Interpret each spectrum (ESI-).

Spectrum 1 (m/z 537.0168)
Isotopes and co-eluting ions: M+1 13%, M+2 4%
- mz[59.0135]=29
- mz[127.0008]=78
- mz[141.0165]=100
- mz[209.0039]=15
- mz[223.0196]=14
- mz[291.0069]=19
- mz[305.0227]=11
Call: No annotation. RT 437 s. Collision energy 35.

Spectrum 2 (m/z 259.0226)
- mz[78.9587]=100 O3P-
- mz[96.9692]=71 H2O4P-
- mz[117.0094]=10
- mz[142.0237]=13
- mz[200.0134]=12
- mz[226.2657]=11
- mz[228.1147]=14
Call: Ion C6H12O9P-, likely [M-H]- of C6H13O9P; structure open. Estimated probability 0.99. RT 407 s. Collision energy 35.

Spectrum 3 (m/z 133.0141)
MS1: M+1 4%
- mz[56.0646]=7
- mz[57.9430]=8
- mz[59.0134]=50 C2H3O2- acetate or sugar cross-ring ion
- mz[71.0135]=100 C3H3O2-
- mz[72.9926]=30 C2HO3-
- mz[78.9585]=25
- mz[89.0239]=11 C3H5O3-
- mz[96.9690]=16
- mz[115.0033]=94 C4H3O4-
- mz[133.0138]=16 precursor
Call: Malic acid, C4H6O5, [M-H]-, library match (level 2). SMILES O=C(O)CC(O)C(=O)O. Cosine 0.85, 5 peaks. RT 410 s. Collision energy 35.

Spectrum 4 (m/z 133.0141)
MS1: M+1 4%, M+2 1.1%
- mz[59.0135]=42 C2H3O2-
- mz[71.0135]=100 C3H3O2-
- mz[72.9926]=24 C2HO3-
- mz[78.9586]=25
- mz[92.8866]=5
- mz[96.9691]=25
- mz[115.0033]=86 C4H3O4-
- mz[133.0137]=21 precursor
Call: The ion is C4H5O5-. Estimated probability 1.00. RT 399 s. Collision energy 35.

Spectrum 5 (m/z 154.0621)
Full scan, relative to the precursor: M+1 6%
- mz[59.0135]=100 C2H3O2- acetate or sugar cross-ring ion
- mz[64.0475]=15
- mz[93.0453]=45 C5H5N2-
- mz[137.0352]=23 C6H5N2O2-
- mz[138.0365]=16
- mz[140.9974]=15
- mz[154.0614]=49 precursor
Call: [M-H]- of C6H9N3O2: histidine, NC(Cc1c[nH]cn1)C(=O)O. Class: Carboxylic acids and derivatives. Estimated probability 0.91. RT 410 s. Collision energy 35.
Chance of each structure for C6H9N3O2 [M-H]-: histidine, NC(Cc1c[nH]cn1)C(=O)O: 0.91 | something else: 0.09

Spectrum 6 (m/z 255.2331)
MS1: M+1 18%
- mz[59.0135]=95 C2H3O2-
- mz[71.0104]=3
- mz[156.9901]=5
- mz[208.8091]=3
- mz[255.2327]=100 precursor
Call: Ion C16H31O2-, likely [M-H]- of C16H32O2; structure open. Estimated probability 0.95. RT 433 s. Collision energy 35.

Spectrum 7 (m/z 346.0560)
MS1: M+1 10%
- mz[73.9632]=10
- mz[78.9587]=100 O3P-
- mz[91.8720]=10
- mz[91.9909]=10
- mz[96.9690]=29 H2O4P-
- mz[110.8986]=13
- mz[128.0344]=13 C5H6NO3-
- mz[134.0466]=13 C5H4N5-
- mz[149.9816]=12
- mz[149.9873]=11
- mz[150.0060]=12
- mz[151.0678]=9
- mz[183.1829]=10
- mz[191.2281]=12
- mz[232.8739]=10
- mz[346.0558]=22 precursor
Call: Ion C10H13N5O7P-, likely [M-H]- of C10H14N5O7P; structure open. Estimated probability 0.96. RT 407 s. Collision energy 35.
Chance of each structure for C10H14N5O7P [M-H]-: adenosine 5'-monophosphate, Nc1ncnc2c1ncn2C1OC(COP(=O)(O)O)C(O)C1O: 0.11 | 2'-Deoxyguanosine 5'-monophosphate, Nc1nc(O)c2ncn(C3CC(O)C(COP(=O)(O)O)O3)c2n1: 0.06 | 2'-Adenylic acid, Nc1ncnc2c1ncn2C1OC(CO)C(O)C1OP(=O)(O)O: 0.05 | something else: 0.78

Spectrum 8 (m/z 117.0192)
- mz[59.0134]=36 C2H3O2-
- mz[73.0292]=100 C3H5O2-
- mz[99.9252]=25
- mz[103.1348]=15
Call: The ion is C4H5O4-. Estimated probability 1.00. RT 419 s. Collision energy 35.

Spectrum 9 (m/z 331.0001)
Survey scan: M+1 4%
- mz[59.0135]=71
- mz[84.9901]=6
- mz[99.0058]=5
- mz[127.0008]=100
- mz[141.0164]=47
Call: No annotation. RT 446 s. Collision energy 35.

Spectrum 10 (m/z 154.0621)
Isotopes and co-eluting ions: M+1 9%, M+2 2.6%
- mz[59.0135]=100 C2H3O2- acetate or sugar cross-ring ion
- mz[80.0374]=15 C4H4N2-•
- mz[93.0454]=90 C5H5N2-
- mz[110.0719]=24 C5H8N3-
- mz[121.9203]=16
- mz[137.0354]=37 C6H5N2O2-
- mz[154.0616]=53 precursor
Call: [M-H]- of C6H9N3O2: histidine, NC(Cc1c[nH]cn1)C(=O)O. Class: Carboxylic acids and derivatives. Estimated probability 0.90. RT 399 s. Collision energy 35.
Chance of each structure for C6H9N3O2 [M-H]-: histidine, NC(Cc1c[nH]cn1)C(=O)O: 0.90 | something else: 0.10

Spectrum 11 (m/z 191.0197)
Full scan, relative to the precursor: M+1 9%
- mz[57.0341]=13 C3H5O-
- mz[59.0134]=24 C2H3O2- acetate or sugar cross-ring ion
- mz[85.0289]=34 C4H5O2-
- mz[87.0082]=47 C3H3O3-
- mz[111.0084]=100 C5H3O3-
- mz[150.8314]=15
- mz[185.9114]=12
Call: Citric acid, C6H8O7, [M-H]-, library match (level 2). SMILES O=C(O)C(O)(CC(=O)O)CC(=O)O Isomers are not excluded. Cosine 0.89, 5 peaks. RT 394 s. Collision energy 35.

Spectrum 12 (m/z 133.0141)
- mz[59.0135]=100 C2H3O2-
- mz[71.0134]=67 C3H3O2-
- mz[72.9926]=13 C2HO3-
- mz[78.9586]=12
- mz[80.0348]=13
- mz[89.0239]=14 C3H5O3-
- mz[115.0034]=67 C4H3O4-
- mz[133.0136]=14 precursor
Call: C4H6O5, [M-H]-: Malic acid or an isomer (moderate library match). O=C(O)CC(O)C(=O)O. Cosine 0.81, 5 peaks. RT 421 s. Collision energy 35.

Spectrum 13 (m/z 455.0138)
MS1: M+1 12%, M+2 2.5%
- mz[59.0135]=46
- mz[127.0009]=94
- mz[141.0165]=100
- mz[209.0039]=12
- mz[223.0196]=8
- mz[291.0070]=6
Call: Unassigned. RT 436 s. Collision energy 35.

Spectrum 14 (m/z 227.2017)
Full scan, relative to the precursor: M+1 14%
- mz[59.0135]=57 C2H3O2-
- mz[93.0366]=5
- mz[146.0182]=6
- mz[148.9726]=7
- mz[166.9831]=7
- mz[227.2013]=100 precursor
Call: Ion C14H27O2-, likely [M-H]- of C14H28O2; structure open. Class: Fatty Acyls. Estimated probability 0.93. RT 396 s. Collision energy 35.
Chance of each structure for C14H28O2 [M-H]-: Dodecyl acetate, CCCCCCCCCCCCOC(C)=O: 0.11 | Myristic acid, CCCCCCCCCCCCCC(=O)O: 0.10 | something else: 0.79

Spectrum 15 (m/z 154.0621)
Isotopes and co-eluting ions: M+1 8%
- mz[59.0135]=100 C2H3O2- acetate or sugar cross-ring ion
- mz[93.0455]=84 C5H5N2-
- mz[97.9090]=18
- mz[137.0350]=36 C6H5N2O2-
- mz[154.0617]=33 precursor
Call: [M-H]- of C6H9N3O2: histidine, NC(Cc1c[nH]cn1)C(=O)O. Estimated probability 0.92. RT 405 s. Collision energy 35.
Chance of each structure for C6H9N3O2 [M-H]-: histidine, NC(Cc1c[nH]cn1)C(=O)O: 0.92 | something else: 0.08

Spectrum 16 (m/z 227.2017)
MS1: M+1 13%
- mz[59.0135]=80 C2H3O2-
- mz[78.9581]=8
- mz[138.9292]=8
- mz[166.8569]=8
- mz[166.9832]=12
- mz[222.8083]=7
- mz[227.2012]=100 precursor
Call: Ion C14H27O2-, likely [M-H]- of C14H28O2; structure open. Estimated probability 0.93. RT 401 s. Collision energy 35.
Chance of each structure for C14H28O2 [M-H]-: Myristic acid, CCCCCCCCCCCCCC(=O)O: 0.46 | something else: 0.54

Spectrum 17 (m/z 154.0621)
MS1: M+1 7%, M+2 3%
- mz[54.9800]=14
- mz[59.0135]=100 C2H3O2-
- mz[73.9362]=14
- mz[93.0453]=40 C5H5N2-
- mz[154.0614]=37 precursor
Call: Ion C6H8N3O2-, likely [M-H]- of C6H9N3O2; structure open. Estimated probability 0.97. RT 421 s. Collision energy 35.
Chance of each structure for C6H9N3O2 [M-H]-: histidine, NC(Cc1c[nH]cn1)C(=O)O: 0.26 | something else: 0.74

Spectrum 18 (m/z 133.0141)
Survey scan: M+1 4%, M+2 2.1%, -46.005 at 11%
- mz[59.0133]=33 C2H3O2-
- mz[69.9904]=8
- mz[71.0135]=100 C3H3O2-
- mz[72.9926]=35 C2HO3-
- mz[78.9585]=15
- mz[96.9690]=9
- mz[111.9921]=10
- mz[115.0032]=88 C4H3O4-
- mz[133.0135]=21 precursor
Call: The ion is C4H5O5-. Estimated probability 1.00. RT 415 s. Collision energy 35.

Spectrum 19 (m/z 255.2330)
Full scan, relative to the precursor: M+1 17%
- mz[59.0135]=65 C2H3O2-
- mz[78.9586]=2
- mz[96.9691]=3
- mz[156.9904]=3
- mz[200.7655]=2
- mz[255.2325]=100 precursor
Call: Ion C16H31O2-, likely [M-H]- of C16H32O2; structure open. Estimated probability 0.96. RT 397 s. Collision energy 35.
Chance of each structure for C16H32O2 [M-H]-: Palmitic acid, CCCCCCCCCCCCCCCC(=O)O: 0.45 | Tetradecyl acetate, CCCCCCCCCCCCCCOC(C)=O: 0.05 | 3,13-dimethyltetradecanoic acid, CC(C)CCCCCCCCCC(C)CC(=O)O: 0.04 | something else: 0.46

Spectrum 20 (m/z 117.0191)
- mz[59.0134]=28 C2H3O2-
- mz[65.9982]=9
- mz[73.0291]=100 C3H5O2-
- mz[91.9986]=11
- mz[99.0081]=11 C4H3O3-
- mz[99.9252]=29
Call: The ion is C4H5O4-. Estimated probability 1.00. RT 396 s. Collision energy 35.

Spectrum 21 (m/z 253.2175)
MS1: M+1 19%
- mz[53.0400]=6 C4H5-
- mz[59.0135]=32 C2H3O2-
- mz[68.9007]=6
- mz[91.0926]=5
- mz[135.1644]=8
- mz[151.0033]=6
- mz[253.2168]=100 precursor
Call: The ion is C16H29O2-. Estimated probability 0.95. RT 422 s. Collision energy 35.
Chance of each structure for C16H30O2 [M-H]-: 11Z-Tetradecenyl acetate, CCC=CCCCCCCCCCCOC(C)=O: 0.24 | something else: 0.76

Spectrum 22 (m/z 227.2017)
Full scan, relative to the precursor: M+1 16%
- mz[59.0135]=95 C2H3O2-
- mz[106.9598]=7
- mz[131.9960]=8
- mz[149.9729]=8
- mz[150.0151]=7
- mz[166.9832]=20
- mz[227.2012]=100 precursor
Call: Ion C14H27O2-, likely [M-H]- of C14H28O2; structure open. Estimated probability 0.95. RT 459 s. Collision energy 35.
Chance of each structure for C14H28O2 [M-H]-: Dodecyl acetate, CCCCCCCCCCCCOC(C)=O: 0.15 | something else: 0.85

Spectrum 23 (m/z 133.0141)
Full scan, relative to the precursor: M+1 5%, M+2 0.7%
- mz[59.0135]=19 C2H3O2- acetate or sugar cross-ring ion
- mz[71.0135]=100 C3H3O2-
- mz[72.9927]=27 C2HO3-
- mz[78.9587]=28
- mz[89.0238]=9 C3H5O3-
- mz[96.9692]=22
- mz[99.1120]=4
- mz[115.0033]=96 C4H3O4-
- mz[133.0138]=22 precursor
Call: [M-H]- of Malic acid (C4H6O5); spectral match. O=C(O)CC(O)C(=O)O. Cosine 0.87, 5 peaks. RT 394 s. Collision energy 35.

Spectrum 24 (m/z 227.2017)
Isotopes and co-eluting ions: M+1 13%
- mz[53.0096]=6
- mz[59.0135]=100 C2H3O2-
- mz[67.8917]=6
- mz[69.0955]=6
- mz[106.9831]=6
- mz[148.9727]=8
- mz[166.9831]=20
- mz[227.2012]=73 precursor
Call: Ion C14H27O2-, likely [M-H]- of C14H28O2; structure open. Estimated probability 0.93. RT 463 s. Collision energy 35.
Chance of each structure for C14H28O2 [M-H]-: Dodecyl acetate, CCCCCCCCCCCCOC(C)=O: 0.11 | Myristic acid, CCCCCCCCCCCCCC(=O)O: 0.10 | something else: 0.79

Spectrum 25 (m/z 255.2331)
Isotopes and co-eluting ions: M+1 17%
- mz[59.0135]=60 C2H3O2-
- mz[65.8913]=2
- mz[78.9586]=5
- mz[96.9690]=4
- mz[194.9376]=3
- mz[255.2326]=100 precursor
Call: Ion C16H31O2-, likely [M-H]- of C16H32O2; structure open. Estimated probability 0.96. RT 392 s. Collision energy 35.
Chance of each structure for C16H32O2 [M-H]-: Palmitic acid, CCCCCCCCCCCCCCCC(=O)O: 0.45 | Tetradecyl acetate, CCCCCCCCCCCCCCOC(C)=O: 0.05 | 3,13-dimethyltetradecanoic acid, CC(C)CCCCCCCCCC(C)CC(=O)O: 0.04 | something else: 0.46

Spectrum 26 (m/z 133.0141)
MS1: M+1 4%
- mz[52.0141]=6
- mz[52.9254]=7
- mz[59.0135]=36 C2H3O2-
- mz[71.0135]=100 C3H3O2-
- mz[72.9928]=34 C2HO3-
- mz[78.9585]=27
- mz[81.0070]=6
- mz[83.8861]=7
- mz[96.9690]=24
- mz[115.0032]=100 C4H3O4-
- mz[133.0136]=18 precursor
Call: The ion is C4H5O5-. Estimated probability 1.00. RT 405 s. Collision energy 35.

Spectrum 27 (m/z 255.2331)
- mz[59.0135]=100 C2H3O2-
- mz[156.9904]=6
- mz[255.2325]=4 precursor
Call: Ion C16H31O2-, likely [M-H]- of C16H32O2; structure open. Class: Fatty Acyls. Estimated probability 0.94. RT 423 s. Collision energy 35.
Chance of each structure for C16H32O2 [M-H]-: Palmitic acid, CCCCCCCCCCCCCCCC(=O)O: 0.30 | Tetradecyl acetate, CCCCCCCCCCCCCCOC(C)=O: 0.07 | something else: 0.63

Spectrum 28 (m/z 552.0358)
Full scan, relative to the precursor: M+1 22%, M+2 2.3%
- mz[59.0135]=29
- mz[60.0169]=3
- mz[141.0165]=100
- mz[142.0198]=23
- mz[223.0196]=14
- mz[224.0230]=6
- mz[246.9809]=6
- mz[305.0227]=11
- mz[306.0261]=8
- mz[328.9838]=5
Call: Unknown. RT 447 s. Collision energy 35.

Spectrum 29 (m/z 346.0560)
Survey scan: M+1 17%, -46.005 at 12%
- mz[76.8852]=7
- mz[78.9587]=100 O3P-
- mz[96.9691]=32 H2O4P-
- mz[108.9014]=11
- mz[134.0467]=21 C5H4N5-
- mz[210.7916]=10
- mz[249.1665]=8
- mz[288.2747]=10
- mz[346.0556]=11 precursor
Call: The ion is C10H13N5O7P-. Estimated probability 1.00. RT 402 s. Collision energy 35.

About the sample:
Organism: Vibrio cholerae
Instrument: Thermo Fusion Orbitrap
Material: bacterial cells
Method: hilic neg
Strain: N16961 background
This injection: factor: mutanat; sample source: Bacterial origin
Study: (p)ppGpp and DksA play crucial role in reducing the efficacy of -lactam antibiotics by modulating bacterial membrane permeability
